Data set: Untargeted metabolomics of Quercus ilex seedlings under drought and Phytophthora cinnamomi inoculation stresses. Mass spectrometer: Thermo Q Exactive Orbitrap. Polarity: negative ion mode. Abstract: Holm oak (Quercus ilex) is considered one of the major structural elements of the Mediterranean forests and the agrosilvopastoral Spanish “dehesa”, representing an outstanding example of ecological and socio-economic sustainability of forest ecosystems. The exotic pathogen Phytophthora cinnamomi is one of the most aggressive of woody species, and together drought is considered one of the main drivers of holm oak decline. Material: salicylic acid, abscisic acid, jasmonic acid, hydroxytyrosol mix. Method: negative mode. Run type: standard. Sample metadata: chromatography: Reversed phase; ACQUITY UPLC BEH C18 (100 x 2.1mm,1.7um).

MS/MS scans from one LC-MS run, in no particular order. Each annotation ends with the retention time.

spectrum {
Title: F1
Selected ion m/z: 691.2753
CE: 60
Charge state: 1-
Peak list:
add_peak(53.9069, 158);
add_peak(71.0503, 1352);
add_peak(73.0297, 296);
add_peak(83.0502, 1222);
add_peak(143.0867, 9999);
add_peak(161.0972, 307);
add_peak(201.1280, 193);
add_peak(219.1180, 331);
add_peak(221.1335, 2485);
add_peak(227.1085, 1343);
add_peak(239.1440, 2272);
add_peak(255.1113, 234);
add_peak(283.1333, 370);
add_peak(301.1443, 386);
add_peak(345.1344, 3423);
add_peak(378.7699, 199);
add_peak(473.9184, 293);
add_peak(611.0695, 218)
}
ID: The ion is C38H43O12-. (p = 0.95). It comes off at 5.5 min.
Annotated peaks: m/z 345.1344 C19H21O6-; m/z 239.1440 C17H19O-; m/z 227.1085 C15H15O2-; m/z 221.1335 C17H17-; m/z 143.0867 C11H11-; m/z 83.0502 C5H7O-; m/z 71.0503 C4H7O-

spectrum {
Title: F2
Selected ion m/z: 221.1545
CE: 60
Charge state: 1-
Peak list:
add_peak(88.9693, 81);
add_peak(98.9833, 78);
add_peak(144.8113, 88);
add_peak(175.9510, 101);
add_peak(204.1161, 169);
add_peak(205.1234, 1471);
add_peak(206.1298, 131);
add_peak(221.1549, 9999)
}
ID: Likely formula C14H22O2 ([M-H]-, ion C14H21O2-). (p = 0.90). It comes off at 9.6 min.
Annotated peaks: m/z 221.1549 C14H21O2- precursor; m/z 205.1234 C13H17O2-
Chance of each structure for C14H22O2 [M-H]-: 2,5-Di-tert-butylhydroquinone, CC(C)(C)c1cc(O)c(C(C)(C)C)cc1O (21%); 2,6-Di-tert-butylhydroquinone, CC(C)(C)c1cc(O)cc(C(C)(C)C)c1O (6%); none of these (73%)

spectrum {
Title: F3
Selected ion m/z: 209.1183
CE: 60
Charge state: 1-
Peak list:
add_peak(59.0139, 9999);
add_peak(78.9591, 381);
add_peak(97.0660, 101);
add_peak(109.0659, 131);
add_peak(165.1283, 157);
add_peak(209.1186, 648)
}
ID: The ion is C12H17O3-. (p = 0.99). It comes off at 7.3 min.
Annotated peaks: m/z 209.1186 C12H17O3- precursor; m/z 59.0139 C2H3O2-

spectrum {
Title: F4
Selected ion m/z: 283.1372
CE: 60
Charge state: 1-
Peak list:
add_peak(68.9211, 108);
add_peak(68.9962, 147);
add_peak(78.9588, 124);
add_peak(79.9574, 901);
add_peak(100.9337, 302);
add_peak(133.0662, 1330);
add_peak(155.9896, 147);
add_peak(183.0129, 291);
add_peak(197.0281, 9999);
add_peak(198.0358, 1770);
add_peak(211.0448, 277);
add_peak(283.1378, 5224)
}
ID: Likely formula C15H24O3S ([M-H]-, ion C15H23O3S-). Class: Benzene and substituted derivatives. (p = 1.00). It comes off at 9.5 min.
Annotated peaks: m/z 283.1378 C15H23O3S- precursor; m/z 198.0358 C9H10O3S-•; m/z 197.0281 C9H9O3S-; m/z 133.0662 C9H9O-
Chance of each structure for C15H24O3S [M-H]-: CCCCCCC(C)(C)c1ccc(S(=O)(=O)O)cc1 (in silico) (17%); none of these (83%)

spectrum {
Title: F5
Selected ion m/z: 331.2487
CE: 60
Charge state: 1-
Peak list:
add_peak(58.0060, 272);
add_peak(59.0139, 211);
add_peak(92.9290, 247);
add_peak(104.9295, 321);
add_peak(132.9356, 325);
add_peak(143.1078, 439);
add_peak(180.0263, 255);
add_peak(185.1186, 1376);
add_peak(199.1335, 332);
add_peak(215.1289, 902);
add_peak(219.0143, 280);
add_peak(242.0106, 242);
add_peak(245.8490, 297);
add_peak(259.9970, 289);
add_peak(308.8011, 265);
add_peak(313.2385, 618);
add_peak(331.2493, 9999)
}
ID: The ion is C18H35O5-. (p = 0.92). It comes off at 9.0 min.
Annotated peaks: m/z 331.2493 C18H35O5- precursor; m/z 313.2385 C18H33O4-; m/z 215.1289 C11H19O4-; m/z 199.1335 C11H19O3-; m/z 185.1186 C10H17O3-; m/z 143.1078 C8H15O2-; m/z 59.0139 C2H3O2-
Chance of each structure for C18H36O5 [M-H]-: Isophloionolic acid, O=C(O)CCCCCCCC(O)C(O)CCCCCCCCO (7%); 10,11,12-trihydroxyoctadecanoic acid, CCCCCCC(O)C(O)C(O)CCCCCCCCC(=O)O (3%); none of these (90%)

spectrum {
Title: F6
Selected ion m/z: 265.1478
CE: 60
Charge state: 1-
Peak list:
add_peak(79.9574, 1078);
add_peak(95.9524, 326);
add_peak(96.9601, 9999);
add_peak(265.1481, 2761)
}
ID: Dodecyl sulfate, CCCCCCCCCCCCOS(=O)(=O)O or a close isomer (C12H26O4S, [M-H]-). Class: Organic sulfuric acids and derivatives. (p = 0.91). It comes off at 10.2 min.
Annotated peaks: m/z 265.1481 C12H25O4S- precursor; m/z 96.9601 HO4S-
Chance of each structure for C12H26O4S [M-H]-: Dodecyl sulfate, CCCCCCCCCCCCOS(=O)(=O)O (91%); none of these (9%)

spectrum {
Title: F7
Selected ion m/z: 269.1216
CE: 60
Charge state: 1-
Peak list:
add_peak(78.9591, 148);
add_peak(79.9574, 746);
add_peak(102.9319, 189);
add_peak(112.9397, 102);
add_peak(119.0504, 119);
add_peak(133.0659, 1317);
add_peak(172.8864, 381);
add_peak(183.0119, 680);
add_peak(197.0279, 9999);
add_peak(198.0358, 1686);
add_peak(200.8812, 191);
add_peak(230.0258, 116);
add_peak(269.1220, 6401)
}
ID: Likely formula C14H22O3S ([M-H]-, ion C14H21O3S-). (p = 1.00). It comes off at 9.2 min.
Annotated peaks: m/z 269.1220 C14H21O3S- precursor; m/z 198.0358 C9H10O3S-•; m/z 197.0279 C9H9O3S-; m/z 183.0119 C8H7O3S-; m/z 133.0659 C9H9O-
Chance of each structure for C14H22O3S [M-H]-: 4-(2,4,4-trimethylpentan-2-yl)benzenesulfonic acid, CC(C)(C)CC(C)(C)c1ccc(S(=O)(=O)O)cc1 (19%); 4-(2-methylheptan-2-yl)benzenesulfonic acid, CCCCCC(C)(C)c1ccc(S(=O)(=O)O)cc1 (13%); none of these (68%)

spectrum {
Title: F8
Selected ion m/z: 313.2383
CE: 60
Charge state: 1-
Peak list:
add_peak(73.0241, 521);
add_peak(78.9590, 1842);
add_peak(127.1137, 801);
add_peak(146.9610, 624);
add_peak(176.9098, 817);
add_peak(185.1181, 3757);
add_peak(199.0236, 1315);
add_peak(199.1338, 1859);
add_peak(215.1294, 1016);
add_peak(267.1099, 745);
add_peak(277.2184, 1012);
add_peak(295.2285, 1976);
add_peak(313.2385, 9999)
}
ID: Likely formula C18H34O4 ([M-H]-, ion C18H33O4-). (p = 0.96). It comes off at 9.6 min.
Annotated peaks: m/z 313.2385 C18H33O4- precursor; m/z 295.2285 C18H31O3-; m/z 277.2184 C18H29O2-; m/z 215.1294 C11H19O4-; m/z 199.1338 C11H19O3-; m/z 185.1181 C10H17O3-; m/z 127.1137 C8H15O-
Chance of each structure for C18H34O4 [M-H]-: CCCCCCC1OC1C(O)CCCCCCCCC(=O)O (in silico) (9%); none of these (91%)

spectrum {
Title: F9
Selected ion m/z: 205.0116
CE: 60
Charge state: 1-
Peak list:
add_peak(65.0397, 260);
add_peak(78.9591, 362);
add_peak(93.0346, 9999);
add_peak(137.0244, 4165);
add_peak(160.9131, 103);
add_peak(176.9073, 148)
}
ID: The ion is C8H6NaO5-. Another ion of the same compound would help confirm this. (p = 0.98). It comes off at 5.9 min.
Annotated peaks: m/z 137.0244 C7H5O3-; m/z 93.0346 C6H5O-

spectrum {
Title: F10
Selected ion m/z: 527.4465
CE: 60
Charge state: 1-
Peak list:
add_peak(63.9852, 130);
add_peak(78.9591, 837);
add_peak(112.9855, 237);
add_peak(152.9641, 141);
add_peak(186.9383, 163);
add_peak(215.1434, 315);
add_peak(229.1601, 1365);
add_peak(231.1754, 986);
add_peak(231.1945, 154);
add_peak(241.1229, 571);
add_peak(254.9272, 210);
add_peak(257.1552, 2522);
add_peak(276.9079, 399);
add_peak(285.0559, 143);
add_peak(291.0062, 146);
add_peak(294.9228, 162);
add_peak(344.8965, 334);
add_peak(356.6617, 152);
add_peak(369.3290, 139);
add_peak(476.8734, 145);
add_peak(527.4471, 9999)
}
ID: Likely formula C35H60O3 ([M-H]-, ion C35H59O3-). (p = 0.98). It comes off at 12.9 min.
Annotated peaks: m/z 527.4471 C35H59O3- precursor; m/z 257.1552 C17H21O2-; m/z 241.1229 C16H17O2-; m/z 231.1754 C16H23O-; m/z 229.1601 C16H21O-; m/z 215.1434 C15H19O-
Chance of each structure for C35H60O3 [M-H]-: CCCCCCCCCCCCCCCCCCOC(=O)C=Cc1cc(C(C)(C)C)c(O)c(C(C)(C)C)c1 (19%); CCCCCCCCCCCCCCCCCCOC(=O)C=Cc1cc(C(C)(C)C)cc(C(C)(C)C)c1O (10%); none of these (71%)

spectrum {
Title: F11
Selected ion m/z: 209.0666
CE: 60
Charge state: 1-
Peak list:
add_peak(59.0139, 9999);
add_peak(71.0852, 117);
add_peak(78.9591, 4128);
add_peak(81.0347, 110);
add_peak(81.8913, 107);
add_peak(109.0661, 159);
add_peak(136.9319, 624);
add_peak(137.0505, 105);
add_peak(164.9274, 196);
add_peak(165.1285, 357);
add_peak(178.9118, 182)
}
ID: The ion is C7H13O7-. (p = 0.95). It comes off at 7.4 min.
Annotated peaks: m/z 59.0139 C2H3O2-

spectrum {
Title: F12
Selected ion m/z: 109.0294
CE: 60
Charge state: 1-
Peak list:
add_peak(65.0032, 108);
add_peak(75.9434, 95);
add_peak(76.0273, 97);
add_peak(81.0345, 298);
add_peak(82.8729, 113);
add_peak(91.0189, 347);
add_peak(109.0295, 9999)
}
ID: Likely formula C6H6O2 ([M-H]-, ion C6H5O2-). Class: Phenols. (p = 0.96). It comes off at 13.5 min.
Annotated peaks: m/z 109.0295 C6H5O2- precursor; m/z 81.0345 C5H5O-; m/z 65.0032 C4HO-
Chance of each structure for C6H6O2 [M-H]-: Catechol, Oc1ccccc1O (30%); 2-methylpyrylium-3-ol, Cc1[o+]cccc1[O-] (29%); 2-Cyclohexene-1,4-dione, O=C1C=CC(=O)CC1 (8%); cyclopenta-2,4-dien-1-ylidenemethanediol, OC(O)=C1C=CC=C1 (6%); none of these (27%)

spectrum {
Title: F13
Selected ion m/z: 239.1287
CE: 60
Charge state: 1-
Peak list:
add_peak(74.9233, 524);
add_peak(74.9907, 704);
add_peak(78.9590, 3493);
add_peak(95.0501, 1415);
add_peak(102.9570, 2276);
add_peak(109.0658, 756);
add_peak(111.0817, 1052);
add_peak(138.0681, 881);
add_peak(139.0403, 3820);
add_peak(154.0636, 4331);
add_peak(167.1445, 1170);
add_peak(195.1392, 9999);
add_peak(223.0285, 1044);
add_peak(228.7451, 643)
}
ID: Likely formula C13H20O4 ([M-H]-, ion C13H19O4-). (p = 0.99). It comes off at 8.5 min.
Annotated peaks: m/z 195.1392 C12H19O2-; m/z 167.1445 C11H19O-; m/z 154.0636 C8H10O3-•; m/z 139.0403 C7H7O3-; m/z 111.0817 C7H11O-; m/z 109.0658 C7H9O-; m/z 95.0501 C6H7O-

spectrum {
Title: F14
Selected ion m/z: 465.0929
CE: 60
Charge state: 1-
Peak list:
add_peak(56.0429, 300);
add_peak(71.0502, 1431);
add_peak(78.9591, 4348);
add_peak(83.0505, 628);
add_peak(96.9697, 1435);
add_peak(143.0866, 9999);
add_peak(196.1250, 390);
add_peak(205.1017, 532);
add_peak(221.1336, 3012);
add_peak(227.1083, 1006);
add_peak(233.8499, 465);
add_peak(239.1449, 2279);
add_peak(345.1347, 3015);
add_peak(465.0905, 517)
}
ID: Likely formula C19H25O10P ([M+Na-2H]-, ion C19H23NaO10P-). Another ion of the same compound would help confirm this. (p = 0.90). It comes off at 5.5 min.
Annotated peaks: m/z 465.0905 C19H23NaO10P- precursor; m/z 239.1449 C17H19O-; m/z 227.1083 C15H15O2-; m/z 221.1336 C17H17-; m/z 205.1017 C16H13-; m/z 143.0866 C11H11-; m/z 96.9697 H2O4P-; m/z 83.0505 C5H7O-; m/z 78.9591 O3P-; m/z 71.0502 C4H7O-

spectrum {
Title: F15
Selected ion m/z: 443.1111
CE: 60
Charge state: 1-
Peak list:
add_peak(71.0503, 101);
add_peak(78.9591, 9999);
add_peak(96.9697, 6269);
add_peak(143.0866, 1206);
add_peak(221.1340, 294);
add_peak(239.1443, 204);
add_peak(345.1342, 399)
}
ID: Likely formula C19H25O10P ([M-H]-, ion C19H24O10P-). (p = 0.97). It comes off at 5.5 min.
Annotated peaks: m/z 143.0866 C11H11-; m/z 96.9697 H2O4P-; m/z 78.9591 O3P-

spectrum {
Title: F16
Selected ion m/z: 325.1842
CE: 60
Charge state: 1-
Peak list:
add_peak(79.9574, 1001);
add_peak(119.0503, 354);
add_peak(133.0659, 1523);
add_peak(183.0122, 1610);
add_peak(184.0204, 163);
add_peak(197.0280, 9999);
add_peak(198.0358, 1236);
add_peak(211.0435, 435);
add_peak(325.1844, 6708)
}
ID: The ion is C18H29O3S-. (p = 1.00). It comes off at 10.6 min.
Annotated peaks: m/z 325.1844 C18H29O3S- precursor; m/z 211.0435 C10H11O3S-; m/z 198.0358 C9H10O3S-•; m/z 197.0280 C9H9O3S-; m/z 183.0122 C8H7O3S-; m/z 133.0659 C9H9O-

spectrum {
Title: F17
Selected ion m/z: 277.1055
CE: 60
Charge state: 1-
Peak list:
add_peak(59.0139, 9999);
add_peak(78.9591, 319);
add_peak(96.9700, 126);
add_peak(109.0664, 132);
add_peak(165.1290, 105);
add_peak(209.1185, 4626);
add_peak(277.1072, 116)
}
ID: Likely formula C12H18O3 ([M-H+HCOONa]-, ion C13H18NaO5-). Another ion of the same compound would help confirm this. (p = 0.91). It comes off at 7.3 min.
Annotated peaks: m/z 277.1072 C13H18NaO5- precursor; m/z 209.1185 C12H17O3-; m/z 59.0139 C2H3O2-

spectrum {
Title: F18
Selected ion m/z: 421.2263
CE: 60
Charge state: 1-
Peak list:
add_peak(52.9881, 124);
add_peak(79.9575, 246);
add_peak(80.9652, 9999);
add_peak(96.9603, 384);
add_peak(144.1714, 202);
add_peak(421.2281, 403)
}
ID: Likely formula C20H38O7S ([M-H]-, ion C20H37O7S-). (p = 0.99). It comes off at 10.9 min.
Annotated peaks: m/z 421.2281 C20H37O7S- precursor; m/z 80.9652 HO3S-
Chance of each structure for C20H38O7S [M-H]-: Docusate, CCCCC(CC)COC(=O)CC(C(=O)OCC(CC)CCCC)S(=O)(=O)O (30%); 1,4-dioctoxy-1,4-dioxobutane-2-sulfonic acid, CCCCCCCCOC(=O)CC(C(=O)OCCCCCCCC)S(=O)(=O)O (13%); CC(COC(=O)CC(C(=O)OCC(C)CC(C)(C)C)S(=O)(=O)O)CC(C)(C)C (9%); CCCC(C)C(CC)OC(=O)CC(C(=O)OC(CC)C(C)CCC)S(=O)(=O)O (8%); 1,4-bis(3,4-dimethylhexoxy)-1,4-dioxobutane-2-sulfonic acid, CCC(C)C(C)CCOC(=O)CC(C(=O)OCCC(C)C(C)CC)S(=O)(=O)O (4%); none of these (36%)

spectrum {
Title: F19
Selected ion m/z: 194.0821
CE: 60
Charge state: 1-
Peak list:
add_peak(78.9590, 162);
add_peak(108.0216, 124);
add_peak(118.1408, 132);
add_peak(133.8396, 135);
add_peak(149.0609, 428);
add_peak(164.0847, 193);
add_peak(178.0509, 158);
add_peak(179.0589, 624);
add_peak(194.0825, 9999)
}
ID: Likely formula C10H13NO3 ([M-H]-, ion C10H12NO3-). (p = 0.95). It comes off at 8.8 min.
Annotated peaks: m/z 194.0825 C10H12NO3- precursor; m/z 179.0589 C9H9NO3-•; m/z 178.0509 C9H8NO3-; m/z 149.0609 C9H9O2-; m/z 108.0216 C6H4O2-•
Chance of each structure for C10H13NO3 [M-H]-: 2-tert-butyl-4-nitrophenol, CC(C)(C)c1cc([N+](=O)[O-])ccc1O (15%); none of these (85%)

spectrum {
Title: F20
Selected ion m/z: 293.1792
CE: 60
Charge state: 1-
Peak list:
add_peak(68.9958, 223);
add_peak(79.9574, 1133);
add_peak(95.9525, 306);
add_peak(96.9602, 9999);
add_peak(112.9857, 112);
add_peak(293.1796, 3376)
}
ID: Likely formula C14H30O4S ([M-H]-, ion C14H29O4S-). Class: Organic sulfuric acids and derivatives. (p = 0.98). It comes off at 11.2 min.
Annotated peaks: m/z 293.1796 C14H29O4S- precursor; m/z 96.9602 HO4S-
Chance of each structure for C14H30O4S [M-H]-: Myristyl sulfate, CCCCCCCCCCCCCCOS(=O)(=O)O (30%); sodium-tetradecyl-sulfate, CCCCC(CC)CCC(CC(C)C)OS(=O)(=O)O (14%); none of these (56%)

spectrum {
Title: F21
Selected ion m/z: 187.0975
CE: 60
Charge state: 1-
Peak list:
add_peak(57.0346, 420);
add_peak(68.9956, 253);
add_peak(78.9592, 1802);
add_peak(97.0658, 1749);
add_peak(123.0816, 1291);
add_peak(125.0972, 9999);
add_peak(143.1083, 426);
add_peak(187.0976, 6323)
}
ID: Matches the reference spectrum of Azelaic acid. Formula C9H16O4, ion [M-H]-, structure O=C(O)CCCCCCCC(=O)O. Compound class: Lipids and lipid-like molecules / Fatty Acyls. It comes off at 6.4 min.
Annotated peaks: m/z 187.0976 C9H15O4- precursor; m/z 143.1083 C8H15O2-; m/z 125.0972 C8H13O-; m/z 123.0816 C8H11O-; m/z 97.0658 C6H9O-; m/z 57.0346 C3H5O-
